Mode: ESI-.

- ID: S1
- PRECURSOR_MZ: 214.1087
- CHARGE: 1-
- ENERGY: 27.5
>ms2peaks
130.088,100 [C6H12NO2-];
142.124,13 [C8H16NO-];
170.119,4 [C9H16NO2-];
214.109,35 [C10H16NO4- precursor]
Annotation: The ion is C10H16NO4-.

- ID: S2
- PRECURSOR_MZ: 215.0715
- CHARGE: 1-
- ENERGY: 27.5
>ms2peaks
144.009,1;
153.129,3;
172.053,3 [C11H8O2-•];
197.118,4;
200.048,30 [C12H8O3-•];
215.071,100 [C13H11O3- precursor]
Annotation: Ion C13H11O3-, likely [M-H]- of C13H12O3; structure open.

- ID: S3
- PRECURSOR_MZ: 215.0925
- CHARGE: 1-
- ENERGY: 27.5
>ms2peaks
125.097,8 [C8H13O-];
130.087,13;
131.091,20;
143.108,6 [C8H15O2-];
143.127,4;
144.009,9;
171.103,100 [C9H15O3-];
215.093,73 [C10H15O5- precursor]
Annotation: Ion C10H15O5-, likely [M-H]- of C10H16O5; structure open.

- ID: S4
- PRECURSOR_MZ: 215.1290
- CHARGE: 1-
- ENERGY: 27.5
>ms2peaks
71.014,1 [C3H3O2-];
71.050,1 [C4H7O-];
72.022,1;
73.030,1 [C3H5O2-];
125.097,2 [C8H13O-];
127.113,3 [C8H15O-];
141.129,1 [C9H17O-];
143.108,1 [C8H15O2-];
151.113,1 [C10H15O-];
155.108,1 [C9H15O2-];
169.123,1 [C10H17O2-];
171.103,13 [C9H15O3-];
172.106,1;
179.108,2 [C11H15O2-];
185.118,2 [C10H17O3-];
197.118,5 [C11H17O3-];
213.113,5;
215.129,100 [C11H19O4- precursor]
Annotation: The ion is C11H19O4-.

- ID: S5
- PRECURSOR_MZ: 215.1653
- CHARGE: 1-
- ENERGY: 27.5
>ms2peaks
144.009,1;
169.160,5 [C11H21O-];
197.155,2 [C12H21O2-];
200.048,1;
213.149,1;
215.165,100 [C12H23O3- precursor]
Annotation: The ion is C12H23O3-.

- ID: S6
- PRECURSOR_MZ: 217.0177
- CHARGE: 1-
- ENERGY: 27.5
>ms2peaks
57.035,7 [C3H5O-];
59.014,52 [C2H3O2-];
71.050,15 [C4H7O-];
83.050,8 [C5H7O-];
87.009,62 [C3H3O3-];
88.041,13;
88.971,7 [C2HO2S-];
95.050,21 [C6H7O-];
96.960,8 [HO4S-];
99.045,96 [C5H7O2-];
101.043,22 [C5H9S-];
102.986,5 [C3H3O2S-];
111.045,22 [C6H7O2-];
117.038,37 [C5H9OS-];
127.040,100 [C6H7O3-];
130.087,5;
139.040,39 [C7H7O3-];
145.033,58 [C6H9O2S-];
146.082,7;
171.012,5 [C7H7O3S-];
173.028,14 [C7H9O3S-];
174.993,14;
187.108,7;
217.021,18 [C8H9O5S- precursor]
Annotation: Best ion formula, uncertain: C8H9O5S-.

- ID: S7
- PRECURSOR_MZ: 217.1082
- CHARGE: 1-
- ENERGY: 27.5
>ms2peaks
59.014,13 [C2H3O2-];
127.113,3 [C8H15O-];
137.097,3 [C9H13O-];
155.108,40 [C9H15O2-];
171.103,54 [C9H15O3-];
172.106,3;
174.992,3;
199.098,7 [C10H15O4-];
217.108,100 [C10H17O5- precursor]
Annotation: The ion is C10H17O5-.

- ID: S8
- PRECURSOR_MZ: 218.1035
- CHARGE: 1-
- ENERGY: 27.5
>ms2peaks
71.014,12 [C3H3O2-];
71.050,20 [C4H7O-];
88.040,100 [C3H6NO2-];
99.045,6 [C5H7O2-];
146.082,49 [C6H12NO3-];
218.103,23 [C9H16NO5- precursor]
Annotation: pantothenic acid, C9H17NO5, [M-H]-, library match (level 2). SMILES O=C(O)CCNC(=O)C(O)C(C)(C)CO.

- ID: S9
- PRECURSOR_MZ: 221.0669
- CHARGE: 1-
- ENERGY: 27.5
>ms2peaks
59.014,100 [C2H3O2-];
71.014,42 [C3H3O2-];
73.030,49 [C3H5O2-];
83.014,10 [C4H3O2-];
85.030,10 [C4H5O2-];
89.024,4 [C3H5O3-];
101.024,23 [C4H5O3-];
113.025,25 [C5H5O3-]
Annotation: Ion C8H13O7-, likely [M-H]- of C8H14O7; structure open.
Possible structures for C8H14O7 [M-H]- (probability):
  CC(=O)OC(C(=O)CO)C(O)C(O)CO (in silico): 11%
  [(3S,4R,5R)-3,4,5,6-tetrahydroxy-2-oxohexyl] acetate, CC(=O)OCC(=O)C(O)C(O)C(O)CO: 3%
  other: 86%

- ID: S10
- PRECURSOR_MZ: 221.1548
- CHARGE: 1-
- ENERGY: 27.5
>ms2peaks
59.014,1 [C2H3O2-];
127.077,1 [C7H11O2-];
149.061,1 [C9H9O2-];
164.084,2 [C10H12O2-•];
205.124,2 [C13H17O2-];
206.127,1;
207.139,1 [C13H19O2-];
221.155,100 [C14H21O2- precursor]
Annotation: The ion is C14H21O2-. Class: Benzene and substituted derivatives.

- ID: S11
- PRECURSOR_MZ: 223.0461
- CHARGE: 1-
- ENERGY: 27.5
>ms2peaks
55.019,5 [C3H3O-];
57.034,20 [C3H5O-];
59.014,15 [C2H3O2-];
71.014,15 [C3H3O2-];
72.993,10 [C2HO3-];
75.009,7 [C2H3O3-];
80.051,7;
81.022,16;
83.014,13 [C4H3O2-];
85.030,100 [C4H5O2-];
87.009,11 [C3H3O3-];
91.022,7;
98.025,14;
101.025,16 [C4H5O3-];
111.009,49 [C5H3O3-];
120.997,5;
125.024,7 [C6H5O3-];
129.020,30 [C5H5O4-];
134.061,13;
135.012,10;
135.049,27;
136.077,22;
147.030,9 [C5H7O5-];
152.072,15;
162.056,19;
196.062,9;
205.035,44 [C7H9O7-];
223.046,38 [C7H11O8- precursor]
Annotation: Ion C7H11O8-, likely [M-H]- of C7H12O8; structure open.
Possible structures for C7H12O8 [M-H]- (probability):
  2,3,5-trihydroxy-4-methoxyhexanedioic acid, COC(C(O)C(=O)O)C(O)C(O)C(=O)O: 40%
  2,3,5,6-tetrahydroxyheptanedioic acid, O=C(O)C(O)C(O)CC(O)C(O)C(=O)O: 5%
  2,3,4,5-tetrahydroxy-3-methylhexanedioic acid, CC(O)(C(O)C(=O)O)C(O)C(O)C(=O)O: 4%
  2,3,4,5-tetrahydroxy-2-methylhexanedioic acid, CC(O)(C(=O)O)C(O)C(O)C(O)C(=O)O: 3%
  other: 48%

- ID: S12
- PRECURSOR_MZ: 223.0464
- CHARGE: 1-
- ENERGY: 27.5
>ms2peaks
55.019,6 [C3H3O-];
57.035,19 [C3H5O-];
59.014,12 [C2H3O2-];
71.014,15 [C3H3O2-];
72.993,13 [C2HO3-];
75.009,7 [C2H3O3-];
78.959,4;
83.014,12 [C4H3O2-];
85.030,100 [C4H5O2-];
87.009,7 [C3H3O3-];
99.009,5 [C4H3O3-];
101.025,14 [C4H5O3-];
111.009,45 [C5H3O3-];
125.025,9 [C6H5O3-];
129.020,38 [C5H5O4-];
144.955,8;
147.030,10 [C5H7O5-];
174.965,5;
205.035,45 [C7H9O7-];
223.046,52 [C7H11O8- precursor]
Annotation: Ion C7H11O8-, likely [M-H]- of C7H12O8; structure open.
Possible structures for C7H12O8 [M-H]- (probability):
  2,3,5-trihydroxy-4-methoxyhexanedioic acid, COC(C(O)C(=O)O)C(O)C(O)C(=O)O: 40%
  2,3,5,6-tetrahydroxyheptanedioic acid, O=C(O)C(O)C(O)CC(O)C(O)C(=O)O: 5%
  2,3,4,5-tetrahydroxy-3-methylhexanedioic acid, CC(O)(C(O)C(=O)O)C(O)C(O)C(=O)O: 4%
  2,3,4,5-tetrahydroxy-2-methylhexanedioic acid, CC(O)(C(=O)O)C(O)C(O)C(O)C(=O)O: 3%
  other: 48%

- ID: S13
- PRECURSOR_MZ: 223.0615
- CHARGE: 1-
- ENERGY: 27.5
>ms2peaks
85.028,5;
93.033,13;
121.030,23 [C7H5O2-];
125.025,6;
135.045,12 [C8H7O2-];
149.025,54 [C8H5O3-];
151.040,6;
152.012,17 [C7H4O4-•];
163.040,15 [C9H7O3- coumarate];
164.048,30 [C9H8O3-•];
165.019,16 [C8H5O4-];
169.051,9 [C8H9O4-];
179.035,5;
179.071,12;
193.014,71 [C9H5O5-];
208.038,100 [C10H8O5-•];
209.041,5;
223.062,51 [C11H11O5- precursor]
Annotation: [M-H]- of Sinapic acid (C11H12O5); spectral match. O=C(O)C=Cc1cc(OC)c(O)c(OC)c1.

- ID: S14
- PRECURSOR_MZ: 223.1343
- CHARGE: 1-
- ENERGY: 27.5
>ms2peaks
57.034,2 [C3H5O-];
59.014,9 [C2H3O2-];
69.035,10 [C4H5O-];
70.994,3;
71.050,2 [C4H7O-];
95.050,1 [C6H7O-];
109.066,2 [C7H9O-];
125.098,2 [C8H13O-];
141.092,1 [C8H13O2-];
149.097,2 [C10H13O-];
161.134,2 [C12H17-];
165.019,1;
166.064,1;
167.108,13 [C10H15O2-];
177.130,2 [C12H17O-];
179.107,5 [C11H15O2-];
179.144,12 [C12H19O-];
193.014,3;
195.139,30 [C12H19O2-];
196.143,1;
205.123,21 [C13H17O2-];
208.038,4;
223.134,100 [C13H19O3- precursor]
Annotation: The ion is C13H19O3-. Class: Fatty Acyls.

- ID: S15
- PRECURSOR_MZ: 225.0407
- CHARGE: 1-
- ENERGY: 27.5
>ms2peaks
59.014,6 [C2H3O2-];
82.030,9;
89.003,5;
106.006,4;
121.030,52 [C7H5O2-];
123.009,44;
124.017,5;
137.045,6;
138.032,69 [C7H6O3-•];
138.092,4;
139.041,6 [C7H7O3-];
151.004,18;
153.056,100 [C8H9O3-];
166.027,8;
181.098,14;
195.030,5 [C9H7O5-];
198.078,4
Annotation: The ion is C10H9O6-.

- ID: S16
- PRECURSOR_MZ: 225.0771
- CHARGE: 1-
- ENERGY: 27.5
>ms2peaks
59.014,17 [C2H3O2-];
122.025,9;
137.025,28 [C7H5O3-];
165.020,100 [C8H5O4-];
180.043,98 [C9H8O4-•];
195.030,35 [C9H7O5-];
195.067,91 [C10H11O4-];
196.070,4;
210.054,49 [C10H10O5-•];
225.077,38 [C11H13O5- precursor]
Annotation: Ion C11H13O5-, likely [M-H]- of C11H14O5; structure open.
Possible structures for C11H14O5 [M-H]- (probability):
  COc1cc(C(=O)CCO)cc(OC)c1O: 16%
  COc1cc(C(=O)CCO)cc(CO)c1O: 3%
  3-hydroxy-1-(2-hydroxy-4,5-dimethoxyphenyl)propan-1-one, COc1cc(O)c(C(=O)CCO)cc1OC: 3%
  other: 78%

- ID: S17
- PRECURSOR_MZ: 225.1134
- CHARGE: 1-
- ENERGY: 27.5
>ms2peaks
59.014,4 [C2H3O2-];
97.030,12 [C5H5O2-];
99.009,3;
109.066,6 [C7H9O-];
110.038,5;
142.027,5;
163.113,11 [C11H15O-];
181.124,27 [C11H17O2-];
207.103,75 [C12H15O3-];
208.106,4;
225.113,100 [C12H17O4- precursor]
Annotation: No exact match. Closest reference: 5-(4-methyl-5-oxo-2H-furan-3-yl)pentanoic acid, CC1=C(CCCCC(=O)O)COC1=O ([M-H]- 197.0819), shifted by +28.0313 (+C2H4). So [M-H]- of C12H18O4. The formula is firmer than the structure.

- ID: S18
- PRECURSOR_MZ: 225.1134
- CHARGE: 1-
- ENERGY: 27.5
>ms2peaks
59.014,100 [C2H3O2-];
225.113,29 [C12H17O4- precursor]
Annotation: The ion is C12H17O4-.

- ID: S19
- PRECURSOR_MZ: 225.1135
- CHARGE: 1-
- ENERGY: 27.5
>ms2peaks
59.014,10 [C2H3O2-];
71.014,2 [C3H3O2-];
83.050,3 [C5H7O-];
93.035,3 [C6H5O-];
95.014,2 [C5H3O2-];
95.050,9 [C6H7O-];
97.030,5 [C5H5O2-];
97.066,2 [C6H9O-];
99.045,3 [C5H7O2-];
109.066,10 [C7H9O-];
110.037,6 [C6H6O2-•];
135.082,3 [C9H11O-];
137.024,2 [C7H5O3-];
161.097,3 [C11H13O-];
163.113,17 [C11H15O-];
165.020,3;
169.123,2 [C10H17O2-];
179.108,3 [C11H15O2-];
180.043,3;
181.124,6 [C11H17O2-];
189.093,7 [C12H13O2-];
195.029,2;
195.066,3 [C10H11O4-];
197.118,3 [C11H17O3-];
207.103,43 [C12H15O3-];
208.106,2;
210.054,3;
225.113,100 [C12H17O4- precursor]
Annotation: The ion is C12H17O4-.

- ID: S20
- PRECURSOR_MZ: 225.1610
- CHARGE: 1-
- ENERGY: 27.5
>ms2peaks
59.014,4 [C2H3O2-];
81.035,15 [C5H5O-];
83.050,87 [C5H7O-];
207.150,12 [C12H19N2O-];
225.161,100 [C12H21N2O2- precursor]
Annotation: Ion C12H21N2O2-, likely [M-H]- of C12H22N2O2; structure open.

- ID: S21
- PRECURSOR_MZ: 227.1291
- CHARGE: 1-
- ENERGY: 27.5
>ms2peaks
83.050,8 [C5H7O-];
163.113,5 [C11H15O-];
165.129,4 [C11H17O-];
209.118,100 [C12H17O3-];
210.122,5;
227.129,6 [C12H19O4- precursor]
Annotation: The ion is C12H19O4-.

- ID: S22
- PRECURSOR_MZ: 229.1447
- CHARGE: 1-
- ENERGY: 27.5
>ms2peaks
167.144,42 [C11H19O-];
211.134,61 [C12H19O3-];
212.138,2;
229.145,100 [C12H21O4- precursor]
Annotation: Neutral formula C12H22O4 ([M-H]-); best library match Dodecanedioic acid, SMILES O=C(O)CCCCCCCCCCC(=O)O. Shorthand FA 12:1;O2. The spectrum does not place double bonds or branches.

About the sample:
Species named by the depositors: Juncus setchuensis
Instrument: Q Exactive
Project: Reference metabolome of Juncus setchuensis, several tissues, redundant spectra removed
